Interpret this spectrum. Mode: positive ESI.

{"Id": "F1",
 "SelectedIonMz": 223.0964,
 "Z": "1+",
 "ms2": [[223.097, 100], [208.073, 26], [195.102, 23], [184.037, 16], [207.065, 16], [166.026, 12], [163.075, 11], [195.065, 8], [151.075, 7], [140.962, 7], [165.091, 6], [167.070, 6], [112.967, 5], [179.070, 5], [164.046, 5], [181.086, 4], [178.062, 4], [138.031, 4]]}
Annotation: Composition C12H15O4+; not identified further. Confidence 1.00. Observed at 7.8 min.
Annotated peaks: m/z 138.031 C7H6O3+•; m/z 151.075 C9H11O2+; m/z 163.075 C10H11O2+; m/z 165.091 C10H13O2+; m/z 166.026 C8H6O4+•; m/z 167.070 C9H11O3+; m/z 178.062 C10H10O3+•; m/z 179.070 C10H11O3+; m/z 181.086 C10H13O3+; m/z 195.065 C10H11O4+; m/z 195.102 C11H15O3+; m/z 207.065 C11H11O4+; m/z 208.073 C11H12O4+•; m/z 223.097 precursor

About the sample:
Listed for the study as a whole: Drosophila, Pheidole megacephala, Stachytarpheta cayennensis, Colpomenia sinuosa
Instrument: Q Exactive
Sample: extract: methanol-water (7:3); method: C18 reverse phase, positive mode, Q Exactive; latitude and longitude as deposited: 21.59 N, 157.96 W
Dataset: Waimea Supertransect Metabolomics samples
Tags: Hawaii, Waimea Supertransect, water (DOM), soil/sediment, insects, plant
